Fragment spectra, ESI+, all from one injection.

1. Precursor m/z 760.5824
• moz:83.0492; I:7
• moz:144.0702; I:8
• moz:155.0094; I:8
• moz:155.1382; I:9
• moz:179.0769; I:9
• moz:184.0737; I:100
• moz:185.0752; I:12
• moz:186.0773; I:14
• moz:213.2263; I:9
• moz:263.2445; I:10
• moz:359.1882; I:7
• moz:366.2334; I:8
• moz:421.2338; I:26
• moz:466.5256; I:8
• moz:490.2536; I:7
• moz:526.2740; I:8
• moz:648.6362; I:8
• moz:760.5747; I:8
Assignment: Fragments are those of a phosphatidylcholine. Mass fits PC 34:1, C42H82NO8P, as [M+H]+. Observed at 7.2 min.
Fragment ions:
83.0492: C5H7O+
155.0094: C3H8O5P+
421.2338: C20H38O7P+

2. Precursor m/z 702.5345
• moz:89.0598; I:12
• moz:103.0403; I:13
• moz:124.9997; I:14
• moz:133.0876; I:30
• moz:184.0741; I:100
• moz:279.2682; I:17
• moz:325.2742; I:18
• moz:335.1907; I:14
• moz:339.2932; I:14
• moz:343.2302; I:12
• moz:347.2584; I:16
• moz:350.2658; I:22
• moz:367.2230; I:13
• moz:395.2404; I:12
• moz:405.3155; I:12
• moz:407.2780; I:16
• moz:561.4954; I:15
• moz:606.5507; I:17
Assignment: No confident match or formula. Observed at 7.9 min.

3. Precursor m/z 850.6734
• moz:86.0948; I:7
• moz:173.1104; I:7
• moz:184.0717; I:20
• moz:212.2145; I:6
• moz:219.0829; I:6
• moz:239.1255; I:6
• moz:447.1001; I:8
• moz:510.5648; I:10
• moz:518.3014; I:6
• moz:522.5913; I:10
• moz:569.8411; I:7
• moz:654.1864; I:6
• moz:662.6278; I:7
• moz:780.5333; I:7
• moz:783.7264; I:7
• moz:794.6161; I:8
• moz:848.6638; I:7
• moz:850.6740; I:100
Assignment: Lipid: PC O-42:5 (C50H92NO7P, [M+H]+). Sum composition; the individual chains are not resolved. Observed at 11.5 min.

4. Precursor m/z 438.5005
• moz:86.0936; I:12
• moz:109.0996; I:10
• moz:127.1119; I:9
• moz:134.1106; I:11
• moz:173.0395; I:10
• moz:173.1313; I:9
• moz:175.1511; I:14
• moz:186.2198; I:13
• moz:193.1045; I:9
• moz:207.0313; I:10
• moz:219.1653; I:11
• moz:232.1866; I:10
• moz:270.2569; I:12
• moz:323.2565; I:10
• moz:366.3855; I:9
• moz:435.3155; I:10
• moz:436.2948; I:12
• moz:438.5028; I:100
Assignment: No confident match or formula. Observed at 8.9 min.

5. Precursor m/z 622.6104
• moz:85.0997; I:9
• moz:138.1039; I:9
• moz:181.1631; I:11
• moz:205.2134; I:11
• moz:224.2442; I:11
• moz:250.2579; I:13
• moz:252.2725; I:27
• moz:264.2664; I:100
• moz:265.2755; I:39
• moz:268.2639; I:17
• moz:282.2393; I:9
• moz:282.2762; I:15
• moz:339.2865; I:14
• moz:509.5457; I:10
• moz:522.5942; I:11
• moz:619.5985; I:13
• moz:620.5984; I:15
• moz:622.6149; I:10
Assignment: Lipid: Cer 18:1;O2/22:0 (C40H79NO3, [M+H]+). Observed at 12.4 min.
Fragment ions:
268.2639: C17H34NO+
522.5942: C36H76N+
622.6149: precursor

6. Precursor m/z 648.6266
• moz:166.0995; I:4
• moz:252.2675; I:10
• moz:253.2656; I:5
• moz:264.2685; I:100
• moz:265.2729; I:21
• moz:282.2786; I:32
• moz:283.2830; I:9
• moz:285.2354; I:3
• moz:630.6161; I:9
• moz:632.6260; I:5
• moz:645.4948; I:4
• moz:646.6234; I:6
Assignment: Level 3: Cer 18:1;O2/24:1 | C42H81NO3 | [M+H]+. Double-bond positions are not determined. Observed at 12.6 min.
Fragment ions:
252.2675: C17H34N+
264.2685: C18H34N+
282.2786: C18H36NO+
630.6161: C42H80NO2+ loss of H2O

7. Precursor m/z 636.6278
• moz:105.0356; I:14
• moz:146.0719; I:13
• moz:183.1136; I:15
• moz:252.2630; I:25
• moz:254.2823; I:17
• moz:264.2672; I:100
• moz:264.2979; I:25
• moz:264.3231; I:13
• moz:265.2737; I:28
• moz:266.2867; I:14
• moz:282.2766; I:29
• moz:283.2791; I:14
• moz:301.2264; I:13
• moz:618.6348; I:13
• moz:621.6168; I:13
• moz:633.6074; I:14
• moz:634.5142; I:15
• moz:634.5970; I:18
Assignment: Lipid: Cer 18:1;O2/23:0 (C41H81NO3, [M+H]+). Observed at 11.6 min.
Fragment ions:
254.2823: C17H36N+
264.2672: C18H34N+

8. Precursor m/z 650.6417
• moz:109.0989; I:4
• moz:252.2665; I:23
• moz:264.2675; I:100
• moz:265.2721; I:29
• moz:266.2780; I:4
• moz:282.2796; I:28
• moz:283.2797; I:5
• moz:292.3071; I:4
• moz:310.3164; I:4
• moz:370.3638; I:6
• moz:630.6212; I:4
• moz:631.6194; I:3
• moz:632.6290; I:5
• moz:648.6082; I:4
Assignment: [M+H]+ of Cer 18:1;O2/24:0, C42H83NO3 (rule-based lipid annotation). Observed at 12.5 min.
Fragment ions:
264.2675: C18H34N+
282.2796: C18H36NO+
632.6290: C42H82NO2+ loss of H2O

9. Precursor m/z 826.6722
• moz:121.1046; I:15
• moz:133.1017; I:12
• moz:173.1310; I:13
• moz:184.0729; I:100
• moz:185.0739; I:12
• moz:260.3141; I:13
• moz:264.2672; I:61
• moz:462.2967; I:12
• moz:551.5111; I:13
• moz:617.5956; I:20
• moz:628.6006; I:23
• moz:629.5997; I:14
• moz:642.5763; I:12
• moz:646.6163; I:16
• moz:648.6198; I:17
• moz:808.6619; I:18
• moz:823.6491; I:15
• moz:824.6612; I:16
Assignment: Level 3: PC O-40:3 | C48H92NO7P | [M+H]+. Observed at 13.1 min.
Fragment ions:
133.1017: C10H13+
264.2672: C18H34N+
462.2967: C23H45NO6P+
617.5956: C38H82O3P+
628.6006: C42H78NO2+
808.6619: C48H91NO6P+ loss of H2O

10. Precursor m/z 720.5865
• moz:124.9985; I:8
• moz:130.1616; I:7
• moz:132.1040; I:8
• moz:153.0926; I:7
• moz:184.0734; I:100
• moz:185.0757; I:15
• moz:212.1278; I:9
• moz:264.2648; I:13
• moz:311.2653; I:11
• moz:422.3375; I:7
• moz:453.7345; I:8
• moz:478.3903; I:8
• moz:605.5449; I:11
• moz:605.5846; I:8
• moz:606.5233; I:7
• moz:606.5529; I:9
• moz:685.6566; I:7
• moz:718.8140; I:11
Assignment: Level 3: PC O-32:0 | C40H82NO7P | [M+H]+. Observed at 12.9 min.
Fragment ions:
212.1278: C11H18NO3+
422.3375: C22H49NO4P+
606.5233: C34H73NO5P+

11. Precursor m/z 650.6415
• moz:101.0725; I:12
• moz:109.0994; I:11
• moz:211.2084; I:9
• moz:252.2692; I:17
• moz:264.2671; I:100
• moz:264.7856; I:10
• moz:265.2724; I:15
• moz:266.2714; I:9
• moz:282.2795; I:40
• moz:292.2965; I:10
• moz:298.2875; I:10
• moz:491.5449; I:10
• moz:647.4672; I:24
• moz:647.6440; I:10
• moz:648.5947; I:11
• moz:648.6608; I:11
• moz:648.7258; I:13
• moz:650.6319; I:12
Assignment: [M+H]+ of Cer 18:1;O2/24:0, C42H83NO3 (rule-based lipid annotation). Observed at 11.1 min.
Fragment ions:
252.2692: C17H34N+
264.2671: C18H34N+
282.2795: C18H36NO+

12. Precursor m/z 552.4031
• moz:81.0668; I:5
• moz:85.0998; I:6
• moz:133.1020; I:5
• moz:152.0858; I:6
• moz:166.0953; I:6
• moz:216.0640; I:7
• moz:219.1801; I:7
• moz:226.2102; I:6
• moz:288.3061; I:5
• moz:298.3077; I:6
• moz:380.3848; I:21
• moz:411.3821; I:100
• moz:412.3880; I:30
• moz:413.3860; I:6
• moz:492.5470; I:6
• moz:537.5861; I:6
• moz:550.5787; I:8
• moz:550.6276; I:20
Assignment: Lipid: LPE 23:0 (C28H58NO7P, [M+H]+). Observed at 9.3 min.
Fragment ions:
133.1020: C10H13+
411.3821: C26H51O3+

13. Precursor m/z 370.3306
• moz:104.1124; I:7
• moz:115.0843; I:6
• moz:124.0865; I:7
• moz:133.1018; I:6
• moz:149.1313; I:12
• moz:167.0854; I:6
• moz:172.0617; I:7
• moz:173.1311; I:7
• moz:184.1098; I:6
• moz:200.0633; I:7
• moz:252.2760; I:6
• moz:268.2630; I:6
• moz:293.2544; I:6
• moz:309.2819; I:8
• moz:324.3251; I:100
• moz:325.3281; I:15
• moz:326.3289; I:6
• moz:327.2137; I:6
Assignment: Ion formula C22H44NO3+; adduct and structure open. Observed at 8.0 min.
Fragment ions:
133.1018: C10H13+
149.1313: C11H17+
268.2630: C17H34NO+
324.3251: C21H42NO+ loss of CH2O2

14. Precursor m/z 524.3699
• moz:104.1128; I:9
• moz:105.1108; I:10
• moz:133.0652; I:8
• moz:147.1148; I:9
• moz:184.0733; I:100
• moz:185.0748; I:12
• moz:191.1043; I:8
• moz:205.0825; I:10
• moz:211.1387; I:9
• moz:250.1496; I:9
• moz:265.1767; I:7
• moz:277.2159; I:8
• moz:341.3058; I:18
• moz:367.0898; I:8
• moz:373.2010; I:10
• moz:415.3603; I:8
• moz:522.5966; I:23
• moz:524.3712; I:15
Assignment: Ion formula C26H55NO7P+; adduct and structure open. Observed at 7.1 min.
Fragment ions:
133.0652: C9H9O+
277.2159: C18H29O2+
341.3058: C21H41O3+
524.3712: precursor

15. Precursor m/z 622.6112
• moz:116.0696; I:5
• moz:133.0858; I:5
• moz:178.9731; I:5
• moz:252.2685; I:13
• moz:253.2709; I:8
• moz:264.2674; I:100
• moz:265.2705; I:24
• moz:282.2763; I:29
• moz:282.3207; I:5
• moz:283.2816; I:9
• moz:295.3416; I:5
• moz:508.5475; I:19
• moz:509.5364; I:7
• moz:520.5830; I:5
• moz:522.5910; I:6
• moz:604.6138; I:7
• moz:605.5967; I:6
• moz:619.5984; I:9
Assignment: Head-group and chain ions give ceramide: Cer 18:1;O2/22:0, C40H79NO3, [M+H]+. Observed at 12.9 min.
Fragment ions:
116.0696: C5H10NO2+
252.2685: C17H34N+
264.2674: C18H34N+
508.5475: C34H70NO+
520.5830: C36H74N+

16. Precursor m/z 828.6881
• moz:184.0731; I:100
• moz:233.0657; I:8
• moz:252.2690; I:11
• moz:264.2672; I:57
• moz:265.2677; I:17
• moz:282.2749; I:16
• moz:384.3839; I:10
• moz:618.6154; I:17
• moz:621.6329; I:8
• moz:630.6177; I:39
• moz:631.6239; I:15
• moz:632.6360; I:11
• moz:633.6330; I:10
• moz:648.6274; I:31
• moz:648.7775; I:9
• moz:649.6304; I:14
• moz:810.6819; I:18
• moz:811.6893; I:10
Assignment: [M+H]+ of PC O-40:2, C48H94NO7P (rule-based lipid annotation). Observed at 12.0 min.
Fragment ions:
252.2690: C17H34N+
264.2672: C18H34N+
384.3839: C24H50NO2+
618.6154: C41H80NO2+
621.6329: C45H81+
630.6177: C42H80NO2+
632.6360: C42H82NO2+
633.6330: C46H81+
648.6274: C42H82NO3+

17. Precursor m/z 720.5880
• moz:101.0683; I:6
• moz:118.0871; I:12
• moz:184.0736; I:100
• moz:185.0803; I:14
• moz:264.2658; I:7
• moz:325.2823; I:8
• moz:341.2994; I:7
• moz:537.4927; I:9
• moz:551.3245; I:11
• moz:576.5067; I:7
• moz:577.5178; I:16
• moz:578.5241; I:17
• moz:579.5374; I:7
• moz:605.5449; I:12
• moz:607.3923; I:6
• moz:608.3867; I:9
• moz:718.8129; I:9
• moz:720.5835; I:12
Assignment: ether phosphatidylcholine; PC O-32:0; C40H82NO7P; [M+H]+. Observed at 11.2 min.
Fragment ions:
118.0871: C5H12NO2+
185.0803: C9H13O4+
577.5178: C37H69O4+
578.5241: C33H73NO4P+
579.5374: C37H71O4+
720.5835: precursor

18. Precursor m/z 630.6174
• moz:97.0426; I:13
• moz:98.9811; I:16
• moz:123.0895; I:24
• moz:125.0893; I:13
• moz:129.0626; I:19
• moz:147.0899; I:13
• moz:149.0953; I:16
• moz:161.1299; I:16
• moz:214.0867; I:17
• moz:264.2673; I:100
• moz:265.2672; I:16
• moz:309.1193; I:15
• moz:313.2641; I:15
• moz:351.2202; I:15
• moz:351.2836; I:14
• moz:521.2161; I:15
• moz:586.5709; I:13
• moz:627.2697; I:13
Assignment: Fragments are those of a ceramide. Mass fits Cer 18:1;O2/24:1, C42H81NO3, as [M+H-H2O]+. Double-bond positions are not determined. Observed at 12.8 min.
Fragment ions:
149.0953: C10H13O+
264.2673: C18H34N+
586.5709: C40H74O2+•

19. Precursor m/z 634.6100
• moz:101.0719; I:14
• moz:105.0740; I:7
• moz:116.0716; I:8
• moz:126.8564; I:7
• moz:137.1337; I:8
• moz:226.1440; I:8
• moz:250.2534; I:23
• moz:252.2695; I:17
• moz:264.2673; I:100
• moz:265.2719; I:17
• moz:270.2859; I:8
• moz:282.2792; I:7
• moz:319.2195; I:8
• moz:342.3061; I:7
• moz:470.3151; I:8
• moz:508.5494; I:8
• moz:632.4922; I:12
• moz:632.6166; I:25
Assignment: Level 3: Cer 18:1;O2/23:1 | C41H79NO3 | [M+H]+. Observed at 12.2 min.
Fragment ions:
226.1440: C12H20NO3+
250.2534: C17H32N+
252.2695: C17H34N+
264.2673: C18H34N+
282.2792: C18H36NO+

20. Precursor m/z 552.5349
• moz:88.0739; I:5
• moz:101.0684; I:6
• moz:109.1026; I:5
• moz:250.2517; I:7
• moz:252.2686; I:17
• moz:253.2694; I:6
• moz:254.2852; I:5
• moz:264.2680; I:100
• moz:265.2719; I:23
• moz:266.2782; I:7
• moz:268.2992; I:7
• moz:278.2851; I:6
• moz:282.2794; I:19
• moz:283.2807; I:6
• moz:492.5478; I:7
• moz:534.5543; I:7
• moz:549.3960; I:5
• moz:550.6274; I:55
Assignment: Head-group and chain ions give ceramide: Cer 18:1;O2/17:0, C35H69NO3, [M+H]+. Observed at 10.5 min.
Fragment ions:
250.2517: C17H32N+
252.2686: C17H34N+
254.2852: C17H36N+
264.2680: C18H34N+
268.2992: C18H38N+
278.2851: C19H36N+
282.2794: C18H36NO+

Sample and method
Source given for the study: Pseudomonas aeruginosa group
Acquired on: maXis
This injection: health: cystic fibrosis; setting: pH 7; material: sputum culture in artificial CF medium
Project: WinCF pH Experiments
